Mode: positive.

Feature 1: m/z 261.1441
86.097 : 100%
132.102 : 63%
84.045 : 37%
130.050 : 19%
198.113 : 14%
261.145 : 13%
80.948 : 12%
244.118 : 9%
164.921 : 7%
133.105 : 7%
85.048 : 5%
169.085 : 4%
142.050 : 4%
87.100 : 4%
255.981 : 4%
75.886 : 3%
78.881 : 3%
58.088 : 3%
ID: [M+H]+, C11H20N2O5, CC(C)CC(N=C(O)CCC(N)C(=O)O)C(=O)O, gamma-Glutamylleucine [level 2] No standard was run, so an isomer is possible. Retention 1.1 min.
Peak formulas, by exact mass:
- 84.045 C4H6NO+
- 86.097 C5H12N+
- 130.050 C5H8NO3+
- 132.102 C6H14NO2+
- 142.050 C6H8NO3+
- 169.085 C9H13O3+ loss of C2H8N2O2
- 198.113 C10H16NO3+ loss of CH5NO2
- 244.118 C11H18NO5+ loss of NH3
- 261.145 C11H21N2O5+ (precursor)

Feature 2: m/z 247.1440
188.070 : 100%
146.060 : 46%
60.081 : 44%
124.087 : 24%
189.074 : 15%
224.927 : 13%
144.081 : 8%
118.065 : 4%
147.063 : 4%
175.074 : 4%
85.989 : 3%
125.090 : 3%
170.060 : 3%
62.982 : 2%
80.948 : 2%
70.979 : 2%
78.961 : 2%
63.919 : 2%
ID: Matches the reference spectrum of Hypaphorine. Formula C14H18N2O2, ion [M+H]+, structure C[N+](C)(C)C(Cc1c[nH]c2ccccc12)C(=O)[O-]. Retention 1.4 min.
Peak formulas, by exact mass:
- 60.081 C3H10N+ protonated trimethylamine
- 118.065 C8H8N+ (*c1c[nH]c2ccccc12)
- 144.081 C10H10N+
- 146.060 C9H8NO+
- 170.060 C11H8NO+ loss of C3H11NO
- 188.070 C11H10NO2+ loss of C3H9N

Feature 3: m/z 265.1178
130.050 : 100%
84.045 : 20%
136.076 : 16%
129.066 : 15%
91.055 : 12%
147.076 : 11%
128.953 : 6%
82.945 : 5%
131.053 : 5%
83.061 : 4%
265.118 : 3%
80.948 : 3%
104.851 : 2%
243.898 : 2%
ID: [M+H]+, C13H16N2O4, NC(=O)CCC(NC(=O)Cc1ccccc1)C(=O)O, Phenylacetylglutamine [level 2]. Retention 1.9 min.
Peak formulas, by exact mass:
- 83.061 C4H7N2+
- 84.045 C4H6NO+
- 91.055 C7H7+ benzyl/tropylium
- 129.066 C5H9N2O2+
- 130.050 C5H8NO3+ (*C(CCC(N)=O)C(=O)O)
- 136.076 C8H10NO+ (*NC(=O)Cc1ccccc1)
- 147.076 C5H11N2O3+ (*NC(CCC(N)=O)C(=O)O)
- 265.118 C13H17N2O4+ (precursor)

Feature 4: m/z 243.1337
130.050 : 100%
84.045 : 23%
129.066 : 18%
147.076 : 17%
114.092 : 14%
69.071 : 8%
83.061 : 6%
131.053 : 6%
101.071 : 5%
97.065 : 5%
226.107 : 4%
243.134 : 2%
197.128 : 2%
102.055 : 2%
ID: Ion C11H19N2O4+, likely [M+H]+ of C11H18N2O4; structure open. Confidence 0.74. Retention 2.0 min.
Peak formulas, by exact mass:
- 69.071 C5H9+
- 83.061 C4H7N2+
- 84.045 C4H6NO+
- 97.065 C6H9O+
- 101.071 C4H9N2O+
- 114.092 C6H12NO+
- 129.066 C5H9N2O2+
- 130.050 C5H8NO3+
- 147.076 C5H11N2O3+ loss of C6H8O
- 243.134 C11H19N2O4+ (precursor)

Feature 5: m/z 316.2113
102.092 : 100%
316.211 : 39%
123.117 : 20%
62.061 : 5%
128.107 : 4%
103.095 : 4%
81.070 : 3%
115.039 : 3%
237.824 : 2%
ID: Ion C16H30NO5+, likely [M+H]+ of C16H29NO5; structure open. Confidence 0.90. Retention 2.1 min.
Peak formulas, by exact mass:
- 62.061 C2H8NO+
- 102.092 C5H12NO+
- 123.117 C9H15+
- 128.107 C7H14NO+
- 316.211 C16H30NO5+ (precursor)
Possible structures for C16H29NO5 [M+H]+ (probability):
- COC(=O)CCC(=O)OCCN1C(C)(C)CC(O)CC1(C)C 11%
- CC1(C)CC(OC(=O)CCCC(=O)O)CC(C)(C)N1CCO (in silico) 3%
- COC(=O)CCC(=O)OC1CC(C)(C)N(CCO)C(C)(C)C1 (in silico) 3%
- other 83%

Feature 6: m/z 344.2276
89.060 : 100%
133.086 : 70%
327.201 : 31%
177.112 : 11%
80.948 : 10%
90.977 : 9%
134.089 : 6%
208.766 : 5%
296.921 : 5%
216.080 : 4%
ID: C14H30O8, seen as [M+NH4]+; assigned to heptaethylene glycol, OCCOCCOCCOCCOCCOCCOCCO. Confidence 0.94. Retention 2.2 min.
Peak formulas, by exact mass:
- 89.060 C4H9O2+ (*CCOCCO)
- 133.086 C6H13O3+ (*CCOCCOCCO)
- 177.112 C8H17O4+ (*CCOCCOCCOCCO)
- 327.201 C14H31O8+ loss of NH3
Possible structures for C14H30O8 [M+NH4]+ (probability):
- heptaethylene glycol, OCCOCCOCCOCCOCCOCCOCCO 94%
- other 6%

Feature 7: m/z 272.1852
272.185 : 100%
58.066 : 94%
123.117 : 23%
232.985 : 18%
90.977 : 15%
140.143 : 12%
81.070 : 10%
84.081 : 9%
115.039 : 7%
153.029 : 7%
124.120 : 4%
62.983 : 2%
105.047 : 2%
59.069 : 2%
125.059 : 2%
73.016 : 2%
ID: Ion C14H26NO4+, likely [M+H]+ of C14H25NO4; structure open. Confidence 0.99. Retention 2.2 min.
Peak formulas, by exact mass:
- 58.066 C3H8N+
- 81.070 C6H9+
- 84.081 C5H10N+
- 115.039 C5H7O3+
- 123.117 C9H15+
- 140.143 C9H18N+
- 272.185 C14H26NO4+ (precursor)
Possible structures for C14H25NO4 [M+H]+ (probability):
- CC1(C)CC(OC(=O)CCCC(=O)O)CC(C)(C)N1 40%
- COC(=O)CCC(=O)OC1CC(C)(C)NC(C)(C)C1 32%
- CC(CC(=O)OC1CC(C)(C)NC(C)(C)C1)C(=O)O 8%
- other 20%

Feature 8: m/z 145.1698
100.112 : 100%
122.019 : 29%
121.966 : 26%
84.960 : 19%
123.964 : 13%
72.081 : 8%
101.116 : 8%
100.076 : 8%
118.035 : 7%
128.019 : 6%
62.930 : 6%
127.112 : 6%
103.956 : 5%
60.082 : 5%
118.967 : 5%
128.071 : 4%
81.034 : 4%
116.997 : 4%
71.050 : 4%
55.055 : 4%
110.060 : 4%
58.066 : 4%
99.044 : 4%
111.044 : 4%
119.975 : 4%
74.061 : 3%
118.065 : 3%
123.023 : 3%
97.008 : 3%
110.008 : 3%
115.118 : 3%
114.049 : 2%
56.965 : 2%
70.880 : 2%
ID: Ion C8H21N2+, likely [M+H]+ of C8H20N2; structure open. Class: Organonitrogen compounds. Confidence 0.91. Retention 2.4 min.
Peak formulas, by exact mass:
- 55.055 C4H7+ loss of C4H14N2
- 60.082 C3H10N+ loss of C5H11N
- 72.081 C4H10N+ loss of C4H11N
- 100.112 C6H14N+ loss of C2H7N

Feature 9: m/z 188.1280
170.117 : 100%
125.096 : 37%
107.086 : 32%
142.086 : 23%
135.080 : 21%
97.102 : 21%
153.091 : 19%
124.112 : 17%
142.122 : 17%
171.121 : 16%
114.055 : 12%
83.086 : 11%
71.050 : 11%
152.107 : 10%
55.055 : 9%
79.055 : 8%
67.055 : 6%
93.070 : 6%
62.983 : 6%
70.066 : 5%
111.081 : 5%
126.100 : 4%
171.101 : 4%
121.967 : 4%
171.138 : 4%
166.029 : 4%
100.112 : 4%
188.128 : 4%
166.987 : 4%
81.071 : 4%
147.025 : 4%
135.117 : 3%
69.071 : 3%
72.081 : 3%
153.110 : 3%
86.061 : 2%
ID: Composition C9H18NO3+; not identified further. Confidence 0.97. Retention 2.5 min.
Peak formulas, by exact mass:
- 55.055 C4H7+
- 67.055 C5H7+
- 70.066 C4H8N+
- 71.050 C4H7O+
- 79.055 C6H7+
- 83.086 C6H11+
- 93.070 C7H9+ loss of C2H9NO3
- 97.102 C7H13+ loss of C2H5NO3
- 107.086 C8H11+ loss of CH7NO3
- 111.081 C7H11O+ loss of C2H7NO2
- 114.055 C5H8NO2+ loss of C4H10O
- 124.112 C8H14N+ loss of CH2O2 + H2O
- 125.096 C8H13O+ loss of CH5NO2
- 135.080 C9H11O+ loss of 2 H2O + NH3
- 142.086 C7H12NO2+ loss of C2H6O
- 142.122 C8H16NO+ loss of CH2O2
- 152.107 C9H14NO+ loss of 2 H2O
- 153.091 C9H13O2+ loss of H2O + NH3
- 170.117 C9H16NO2+ loss of H2O
- 188.128 C9H18NO3+ (precursor)

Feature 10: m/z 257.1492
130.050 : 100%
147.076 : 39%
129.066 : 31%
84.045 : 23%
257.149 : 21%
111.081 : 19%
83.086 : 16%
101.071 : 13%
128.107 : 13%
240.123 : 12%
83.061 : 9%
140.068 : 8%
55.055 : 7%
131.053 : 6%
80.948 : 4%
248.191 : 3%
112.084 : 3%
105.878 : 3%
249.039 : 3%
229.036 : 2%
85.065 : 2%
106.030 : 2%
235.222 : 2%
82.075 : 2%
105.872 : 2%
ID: Ion C12H21N2O4+, likely [M+H]+ of C12H20N2O4; structure open. Confidence 0.73. Retention 2.6 min.
Peak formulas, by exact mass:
- 55.055 C4H7+
- 83.061 C4H7N2+
- 83.086 C6H11+
- 84.045 C4H6NO+
- 101.071 C4H9N2O+
- 111.081 C7H11O+
- 128.107 C7H14NO+
- 129.066 C5H9N2O2+
- 130.050 C5H8NO3+
- 147.076 C5H11N2O3+
- 240.123 C12H18NO4+ loss of NH3
- 257.149 C12H21N2O4+ (precursor)
Possible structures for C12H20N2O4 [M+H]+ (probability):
- N(2)-[(2E)-3-methylhex-2-enoyl]-glutamine, CCCC(C)=CC(=O)NC(CCC(N)=O)C(=O)O 17%
- 5-amino-2-(hept-2-enoylamino)-5-oxopentanoic acid, CCCCC=CC(=O)NC(CCC(N)=O)C(=O)O (in silico) 6%
- other 77%

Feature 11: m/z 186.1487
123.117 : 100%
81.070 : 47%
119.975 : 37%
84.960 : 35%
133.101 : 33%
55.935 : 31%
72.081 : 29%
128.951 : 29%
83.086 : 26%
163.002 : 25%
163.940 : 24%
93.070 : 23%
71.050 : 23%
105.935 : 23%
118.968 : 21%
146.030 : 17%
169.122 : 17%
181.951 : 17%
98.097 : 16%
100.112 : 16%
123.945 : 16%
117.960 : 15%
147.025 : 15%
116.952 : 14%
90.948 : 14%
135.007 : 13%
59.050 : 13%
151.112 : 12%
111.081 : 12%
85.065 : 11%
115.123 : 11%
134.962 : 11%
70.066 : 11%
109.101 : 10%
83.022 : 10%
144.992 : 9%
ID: Composition C10H20NO2+; not identified further. Confidence 1.00. Retention 2.8 min.
Peak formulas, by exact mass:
- 59.050 C3H7O+
- 71.050 C4H7O+
- 81.070 C6H9+
- 83.086 C6H11+
- 85.065 C5H9O+
- 93.070 C7H9+ loss of C3H11NO2
- 109.101 C8H13+ loss of C2H7NO2
- 111.081 C7H11O+ loss of C3H9NO
- 123.117 C9H15+ loss of CH5NO2
- 133.101 C10H13+ loss of 2 H2O + NH3
- 151.112 C10H15O+ loss of H2O + NH3
- 169.122 C10H17O2+ loss of NH3

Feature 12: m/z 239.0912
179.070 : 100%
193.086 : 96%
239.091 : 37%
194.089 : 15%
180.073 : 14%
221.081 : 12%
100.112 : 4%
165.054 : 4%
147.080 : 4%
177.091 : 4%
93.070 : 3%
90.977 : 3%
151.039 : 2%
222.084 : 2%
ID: Ion C12H15O5+, likely [M+H]+ of C12H14O5; structure open. Confidence 0.98. Retention 2.8 min.
Peak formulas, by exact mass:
- 179.070 C10H11O3+ loss of C2H4O2
- 193.086 C11H13O3+ loss of CH2O2
- 221.081 C12H13O4+ loss of H2O
- 239.091 C12H15O5+ (precursor)
Possible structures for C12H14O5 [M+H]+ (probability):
- 3-carboxy-4-methyl-5-propylene-2-furanpropanoic acid, CC=Cc1oc(CCC(=O)O)c(C(=O)O)c1C 20%
- 3,4-dimethyl-5-carboxyethyl-2-furanacrylic acid, Cc1c(C=CC(=O)O)oc(CCC(=O)O)c1C 14%
- CC1=CC(=O)C(CC(=O)O)(CC(=O)O)C(C)=C1 4%
- CC1=CC=C(C)C(CC(=O)O)(CC(=O)O)C1=O 3%
- other 59%

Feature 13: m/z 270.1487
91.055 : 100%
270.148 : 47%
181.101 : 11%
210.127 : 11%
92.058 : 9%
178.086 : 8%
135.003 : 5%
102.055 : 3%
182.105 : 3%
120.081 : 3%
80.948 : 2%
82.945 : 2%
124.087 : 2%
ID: Ion C17H20NO2+, likely [M+H]+ of C17H19NO2; structure open. Confidence 0.99. Retention 2.9 min.
Peak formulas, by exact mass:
- 91.055 C7H7+
- 178.086 C10H12NO2+ loss of C7H8
- 181.101 C14H13+ loss of C3H7NO2
- 210.127 C15H16N+ loss of C2H4O2
- 270.148 C17H20NO2+ (precursor)
Possible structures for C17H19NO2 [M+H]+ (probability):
- methyl 2-(benzylamino)-3-phenylpropanoate, COC(=O)C(Cc1ccccc1)NCc1ccccc1 44%
- methyl 2-(dibenzylamino)acetate, COC(=O)CN(Cc1ccccc1)Cc1ccccc1 19%
- other 37%

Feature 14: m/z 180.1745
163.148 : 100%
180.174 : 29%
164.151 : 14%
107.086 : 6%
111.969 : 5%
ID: Composition C12H22N+; not identified further. Confidence 1.00. Retention 3.1 min.
Peak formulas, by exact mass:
- 107.086 C8H11+ loss of C4H11N
- 163.148 C12H19+ loss of NH3
- 180.174 C12H22N+ (precursor)

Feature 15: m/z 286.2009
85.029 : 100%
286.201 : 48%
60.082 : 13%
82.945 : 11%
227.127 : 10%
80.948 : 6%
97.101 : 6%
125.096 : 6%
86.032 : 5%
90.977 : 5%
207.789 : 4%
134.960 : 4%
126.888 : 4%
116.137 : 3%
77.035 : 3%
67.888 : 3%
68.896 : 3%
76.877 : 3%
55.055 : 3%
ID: CAR 8:1, C15H27NO4, [M+H]+; acylcarnitine by its class-specific fragments. Double-bond position and branching are not determined. Retention 3.1 min.
Peak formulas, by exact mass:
- 60.082 C3H10N+
- 85.029 C4H5O2+
- 97.101 C7H13+
- 125.096 C8H13O+
- 227.127 C12H19O4+ loss of C3H9N
- 286.201 C15H28NO4+ (precursor)

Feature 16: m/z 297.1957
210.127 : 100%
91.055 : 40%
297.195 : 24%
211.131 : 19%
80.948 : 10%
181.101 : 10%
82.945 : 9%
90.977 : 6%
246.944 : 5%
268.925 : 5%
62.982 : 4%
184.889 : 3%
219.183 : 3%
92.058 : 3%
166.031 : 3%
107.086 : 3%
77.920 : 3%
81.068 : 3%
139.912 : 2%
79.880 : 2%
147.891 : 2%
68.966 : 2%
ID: Ion C19H25N2O+, likely [M+H]+ of C19H24N2O; structure open. Confidence 0.90. Retention 3.2 min.
Peak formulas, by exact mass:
- 91.055 C7H7+
- 181.101 C14H13+
- 210.127 C15H16N+ loss of C4H9NO
- 297.195 C19H25N2O+ (precursor)
Possible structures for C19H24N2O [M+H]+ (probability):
- 2-(dibenzylamino)-N-propan-2-ylacetamide, CC(C)NC(=O)CN(Cc1ccccc1)Cc1ccccc1 6%
- [O-][N+]1(CCN(Cc2ccccc2)c2ccccc2)CCCC1 (in silico) 3%
- OC1CCN(CCN(Cc2ccccc2)c2ccccc2)C1 (in silico) 3%
- other 88%

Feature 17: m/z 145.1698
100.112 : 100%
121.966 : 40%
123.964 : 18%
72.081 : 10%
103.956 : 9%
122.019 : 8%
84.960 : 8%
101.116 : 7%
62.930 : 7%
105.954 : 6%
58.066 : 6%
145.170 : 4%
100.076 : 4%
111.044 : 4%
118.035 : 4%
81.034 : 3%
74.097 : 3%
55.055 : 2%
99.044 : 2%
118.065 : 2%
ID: Ion C8H21N2+, likely [M+H]+ of C8H20N2; structure open. Confidence 0.92. Retention 3.2 min.
Peak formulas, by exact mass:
- 58.066 C3H8N+ loss of C5H13N
- 72.081 C4H10N+ loss of C4H11N
- 100.112 C6H14N+ loss of C2H7N
- 145.170 C8H21N2+ (precursor)
Possible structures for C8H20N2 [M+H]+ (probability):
- N,N'-diethylbutane-1,4-diamine, CCNCCCCNCC 28%
- other 72%

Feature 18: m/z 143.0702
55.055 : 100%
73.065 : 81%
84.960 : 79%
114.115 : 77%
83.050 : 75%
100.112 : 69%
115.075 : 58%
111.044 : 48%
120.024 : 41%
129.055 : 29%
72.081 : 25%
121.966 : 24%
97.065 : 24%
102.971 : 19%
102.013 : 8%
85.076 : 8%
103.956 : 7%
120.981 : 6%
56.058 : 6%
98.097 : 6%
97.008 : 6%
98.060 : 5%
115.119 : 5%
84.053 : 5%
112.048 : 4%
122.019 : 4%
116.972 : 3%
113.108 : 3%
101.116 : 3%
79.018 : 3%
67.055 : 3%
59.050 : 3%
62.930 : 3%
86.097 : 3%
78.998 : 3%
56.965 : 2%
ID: Composition C7H11O3+; not identified further. Possibly formed in the source. Confidence 0.99. Retention 3.2 min.
Peak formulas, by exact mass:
- 55.055 C4H7+ loss of C3H4O3
- 73.065 C4H9O+ loss of C3H2O2
- 83.050 C5H7O+ loss of C2H4O2
- 97.065 C6H9O+ loss of CH2O2
- 111.044 C6H7O2+ loss of CH4O
- 115.075 C6H11O2+ loss of CO
- 129.055 C6H9O3+ loss of CH2

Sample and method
Organism or sample type: Homo sapiens
Acquired on: Q Exactive
Study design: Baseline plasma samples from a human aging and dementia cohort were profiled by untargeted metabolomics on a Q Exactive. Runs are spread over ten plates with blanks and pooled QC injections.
This injection: material: blood plasma
Dataset: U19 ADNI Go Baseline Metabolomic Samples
Tags: plasma
